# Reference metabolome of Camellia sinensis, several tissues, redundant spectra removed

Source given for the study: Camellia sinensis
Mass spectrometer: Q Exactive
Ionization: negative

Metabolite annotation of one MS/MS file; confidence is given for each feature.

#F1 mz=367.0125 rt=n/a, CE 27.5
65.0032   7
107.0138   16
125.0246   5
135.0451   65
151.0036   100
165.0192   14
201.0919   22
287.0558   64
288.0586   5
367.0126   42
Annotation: Likely formula C15H12O9S ([M-H]-, ion C15H11O9S-). Class: Flavonoids.
Fragment ions: m/z 367.0126 precursor; m/z 287.0558 C15H11O6- (loss of SO3); m/z 165.0192 C8H5O4-; m/z 135.0451 C8H7O2-; m/z 125.0246 C6H5O3-; m/z 65.0032 C4HO-
Candidates for C15H12O9S [M-H]-, with the chance of each: 6% O=C1CC(c2ccc(O)c(OS(=O)(=O)O)c2)Oc2cc(O)cc(O)c21 (in silico); 5% O=C1CC(c2ccc(OS(=O)(=O)O)c(O)c2)Oc2cc(O)cc(O)c21 (in silico); 89% not listed

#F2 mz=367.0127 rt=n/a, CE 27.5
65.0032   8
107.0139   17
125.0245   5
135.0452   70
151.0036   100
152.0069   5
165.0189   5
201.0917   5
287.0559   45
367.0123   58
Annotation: Likely formula C15H12O9S ([M-H]-, ion C15H11O9S-). Class: Flavonoids.
Fragment ions: m/z 367.0123 precursor; m/z 287.0559 C15H11O6- (loss of SO3); m/z 165.0189 C8H5O4-; m/z 135.0452 C8H7O2-; m/z 125.0245 C6H5O3-; m/z 65.0032 C4HO-
Candidates for C15H12O9S [M-H]-, with the chance of each: 6% O=C1CC(c2ccc(O)c(OS(=O)(=O)O)c2)Oc2cc(O)cc(O)c21 (in silico); 5% O=C1CC(c2ccc(OS(=O)(=O)O)c(O)c2)Oc2cc(O)cc(O)c21 (in silico); 89% not listed

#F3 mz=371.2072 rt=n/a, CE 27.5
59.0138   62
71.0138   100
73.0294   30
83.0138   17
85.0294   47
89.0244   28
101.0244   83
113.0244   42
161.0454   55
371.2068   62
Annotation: Likely formula C19H32O7 ([M-H]-, ion C19H31O7-).
Fragment ions: m/z 371.2068 precursor; m/z 161.0454 C6H9O5-; m/z 113.0244 C5H5O3-; m/z 101.0244 C4H5O3-; m/z 89.0244 C3H5O3-; m/z 85.0294 C4H5O2-; m/z 83.0138 C4H3O2-; m/z 73.0294 C3H5O2-; m/z 71.0138 C3H3O2-; m/z 59.0138 C2H3O2-

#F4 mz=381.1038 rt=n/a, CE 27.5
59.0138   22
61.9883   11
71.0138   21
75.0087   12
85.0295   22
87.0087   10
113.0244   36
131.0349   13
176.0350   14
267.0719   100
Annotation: Composition C14H21O12-; not identified further.
Fragment ions: m/z 267.0719 C9H15O9-; m/z 131.0349 C5H7O4-; m/z 113.0244 C5H5O3-; m/z 87.0087 C3H3O3-; m/z 85.0295 C4H5O2-; m/z 75.0087 C2H3O3-; m/z 71.0138 C3H3O2-; m/z 59.0138 C2H3O2-

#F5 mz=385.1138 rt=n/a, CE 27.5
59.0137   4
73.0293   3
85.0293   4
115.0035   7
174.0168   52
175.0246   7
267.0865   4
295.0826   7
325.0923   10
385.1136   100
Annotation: Composition C17H21O10-; not identified further.
Fragment ions: m/z 385.1136 precursor; m/z 325.0923 C15H17O8- (loss of C2H4O2); m/z 295.0826 C14H15O7- (loss of C3H6O3); m/z 175.0246 C6H7O6-; m/z 174.0168 C6H6O6-•; m/z 115.0035 C4H3O4-; m/z 85.0293 C4H5O2-; m/z 73.0293 C3H5O2-; m/z 59.0137 C2H3O2-

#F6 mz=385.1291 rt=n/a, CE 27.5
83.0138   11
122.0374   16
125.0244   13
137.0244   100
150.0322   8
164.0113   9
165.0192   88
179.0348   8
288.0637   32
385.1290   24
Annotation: Likely formula C21H22O7 ([M-H]-, ion C21H21O7-).
Fragment ions: m/z 385.1290 precursor; m/z 288.0637 C15H12O6-•; m/z 179.0348 C9H7O4-; m/z 165.0192 C8H5O4-; m/z 137.0244 C7H5O3-; m/z 125.0244 C6H5O3-; m/z 122.0374 C7H6O2-•; m/z 83.0138 C4H3O2-

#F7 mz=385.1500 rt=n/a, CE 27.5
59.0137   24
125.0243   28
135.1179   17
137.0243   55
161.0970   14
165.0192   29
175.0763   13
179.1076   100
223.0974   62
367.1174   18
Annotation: Likely formula C18H26O9 ([M-H]-, ion C18H25O9-).
Fragment ions: m/z 223.0974 C12H15O4-; m/z 179.1076 C11H15O2-; m/z 175.0763 C11H11O2-; m/z 165.0192 C8H5O4-; m/z 161.0970 C11H13O-; m/z 137.0243 C7H5O3-; m/z 135.1179 C10H15-; m/z 125.0243 C6H5O3-; m/z 59.0137 C2H3O2-

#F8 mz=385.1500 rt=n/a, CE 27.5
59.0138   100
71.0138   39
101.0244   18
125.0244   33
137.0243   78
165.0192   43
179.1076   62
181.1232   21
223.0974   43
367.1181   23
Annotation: Likely formula C18H26O9 ([M-H]-, ion C18H25O9-).
Fragment ions: m/z 223.0974 C12H15O4-; m/z 181.1232 C11H17O2-; m/z 179.1076 C11H15O2-; m/z 165.0192 C8H5O4-; m/z 137.0243 C7H5O3-; m/z 125.0244 C6H5O3-; m/z 101.0244 C4H5O3-; m/z 71.0138 C3H3O2-; m/z 59.0138 C2H3O2-

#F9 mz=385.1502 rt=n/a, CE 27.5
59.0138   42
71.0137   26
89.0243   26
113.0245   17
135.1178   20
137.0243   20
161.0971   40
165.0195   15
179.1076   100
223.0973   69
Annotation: Likely formula C18H26O9 ([M-H]-, ion C18H25O9-).
Fragment ions: m/z 223.0973 C12H15O4-; m/z 179.1076 C11H15O2-; m/z 165.0195 C8H5O4-; m/z 161.0971 C11H13O-; m/z 137.0243 C7H5O3-; m/z 135.1178 C10H15-; m/z 113.0245 C5H5O3-; m/z 89.0243 C3H5O3-; m/z 71.0137 C3H3O2-; m/z 59.0138 C2H3O2-

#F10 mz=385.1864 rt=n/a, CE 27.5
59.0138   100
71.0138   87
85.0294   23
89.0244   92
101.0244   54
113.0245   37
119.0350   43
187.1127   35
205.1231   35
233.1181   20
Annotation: Likely formula C19H30O8 ([M-H]-, ion C19H29O8-).
Fragment ions: m/z 233.1181 C14H17O3-; m/z 205.1231 C13H17O2-; m/z 187.1127 C13H15O-; m/z 119.0350 C4H7O4-; m/z 113.0245 C5H5O3-; m/z 101.0244 C4H5O3-; m/z 89.0244 C3H5O3-; m/z 85.0294 C4H5O2-; m/z 71.0138 C3H3O2-; m/z 59.0138 C2H3O2-

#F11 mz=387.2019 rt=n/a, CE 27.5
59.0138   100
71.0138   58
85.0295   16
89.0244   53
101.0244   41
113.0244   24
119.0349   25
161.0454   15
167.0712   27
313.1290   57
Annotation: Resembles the [M-H]- spectrum of 2-(6-hydroxy-2,6-dimethylocta-2,7-dienoxy)-6-(hydroxymethyl)oxane-3,4,5-triol (C=CC(C)(O)CCC=C(C)COC1OC(CO)C(O)C(O)C1O, m/z 331.1762); the precursor differs by +C3H4O. 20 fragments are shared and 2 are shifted. Formula C19H32O8, [M-H]-. Treat the relationship as a lead only.
Fragment ions: m/z 161.0454 C6H9O5-; m/z 119.0349 C4H7O4-; m/z 113.0244 C5H5O3-; m/z 101.0244 C4H5O3-; m/z 89.0244 C3H5O3-; m/z 85.0295 C4H5O2-; m/z 71.0138 C3H3O2-; m/z 59.0138 C2H3O2-

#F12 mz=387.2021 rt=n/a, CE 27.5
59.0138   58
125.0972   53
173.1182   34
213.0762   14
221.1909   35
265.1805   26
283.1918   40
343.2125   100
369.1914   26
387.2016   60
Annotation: Likely formula C19H32O8 ([M-H]-, ion C19H31O8-).
Fragment ions: m/z 387.2016 precursor; m/z 369.1914 C19H29O7- (loss of H2O); m/z 343.2125 C18H31O6- (loss of CO2); m/z 283.1918 C16H27O4-; m/z 265.1805 C16H25O3-; m/z 221.1909 C15H25O-; m/z 173.1182 C9H17O3-; m/z 125.0972 C8H13O-; m/z 59.0138 C2H3O2-

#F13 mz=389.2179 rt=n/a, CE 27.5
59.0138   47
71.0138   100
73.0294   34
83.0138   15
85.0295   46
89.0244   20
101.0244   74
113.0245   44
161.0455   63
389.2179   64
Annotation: Likely formula C19H34O8 ([M-H]-, ion C19H33O8-). Class: Prenol lipids.
Fragment ions: m/z 389.2179 precursor; m/z 161.0455 C6H9O5-; m/z 113.0245 C5H5O3-; m/z 101.0244 C4H5O3-; m/z 89.0244 C3H5O3-; m/z 85.0295 C4H5O2-; m/z 83.0138 C4H3O2-; m/z 73.0294 C3H5O2-; m/z 71.0138 C3H3O2-; m/z 59.0138 C2H3O2-

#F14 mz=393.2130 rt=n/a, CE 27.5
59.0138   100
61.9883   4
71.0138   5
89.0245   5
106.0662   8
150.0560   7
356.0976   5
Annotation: Composition C18H33O9-; not identified further. Class: Fatty Acyls.
Fragment ions: m/z 89.0245 C3H5O3-; m/z 71.0138 C3H3O2-; m/z 59.0138 C2H3O2-
Candidates, with the chance of each: 9% CC(CCCCCCCC(O)CC(=O)O)OC1OC(CO)C(O)C(O)C1O as [M-H]- (in silico); 4% p-Menthane-7,8-diol 8-glucoside, CC(C)(OC1OC(CO)C(O)C(O)C1O)C1CCC(CO)CC1 as [M+CH3COO]-; 87% not listed

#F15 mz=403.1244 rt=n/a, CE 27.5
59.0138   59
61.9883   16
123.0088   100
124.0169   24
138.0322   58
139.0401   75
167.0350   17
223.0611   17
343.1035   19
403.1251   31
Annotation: Composition C17H23O11-; not identified further.
Fragment ions: m/z 403.1251 precursor; m/z 343.1035 C15H19O9- (loss of C2H4O2); m/z 223.0611 C11H11O5-; m/z 167.0350 C8H7O4-; m/z 139.0401 C7H7O3-; m/z 138.0322 C7H6O3-•; m/z 124.0169 C6H4O3-•; m/z 59.0138 C2H3O2-

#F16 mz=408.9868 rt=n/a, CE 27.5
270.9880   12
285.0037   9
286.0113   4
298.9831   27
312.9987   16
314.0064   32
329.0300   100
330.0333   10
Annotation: Likely formula C16H10O11S ([M-H]-, ion C16H9O11S-).
Fragment ions: m/z 329.0300 C16H9O8- (loss of SO3)

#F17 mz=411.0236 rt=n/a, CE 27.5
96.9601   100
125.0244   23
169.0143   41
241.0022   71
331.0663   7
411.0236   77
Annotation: Composition C13H15O13S-; not identified further.
Fragment ions: m/z 411.0236 precursor; m/z 241.0022 C6H9O8S-; m/z 169.0143 C7H5O5-; m/z 125.0244 C6H5O3-; m/z 96.9601 HO4S-

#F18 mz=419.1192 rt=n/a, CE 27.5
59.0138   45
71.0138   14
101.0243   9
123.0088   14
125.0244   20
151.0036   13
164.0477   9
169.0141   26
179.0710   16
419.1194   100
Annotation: Composition C17H23O12-; not identified further.
Fragment ions: m/z 419.1194 precursor; m/z 179.0710 C10H11O3-; m/z 169.0141 C7H5O5-; m/z 164.0477 C9H8O3-•; m/z 125.0244 C6H5O3-; m/z 101.0243 C4H5O3-; m/z 71.0138 C3H3O2-; m/z 59.0138 C2H3O2-

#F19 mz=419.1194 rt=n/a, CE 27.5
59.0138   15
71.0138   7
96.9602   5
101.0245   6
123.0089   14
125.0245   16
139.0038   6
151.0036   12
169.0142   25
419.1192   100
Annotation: Likely formula C17H24O12 ([M-H]-, ion C17H23O12-).
Fragment ions: m/z 419.1192 precursor; m/z 169.0142 C7H5O5-; m/z 125.0245 C6H5O3-; m/z 101.0245 C4H5O3-; m/z 71.0138 C3H3O2-; m/z 59.0138 C2H3O2-

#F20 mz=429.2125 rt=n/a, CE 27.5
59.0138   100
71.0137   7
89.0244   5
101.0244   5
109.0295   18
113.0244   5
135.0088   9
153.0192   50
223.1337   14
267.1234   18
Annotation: Composition C21H33O9-; not identified further.
Fragment ions: m/z 267.1234 C14H19O5-; m/z 223.1337 C13H19O3-; m/z 153.0192 C7H5O4-; m/z 113.0244 C5H5O3-; m/z 109.0295 C6H5O2-; m/z 101.0244 C4H5O3-; m/z 89.0244 C3H5O3-; m/z 71.0137 C3H3O2-; m/z 59.0138 C2H3O2-
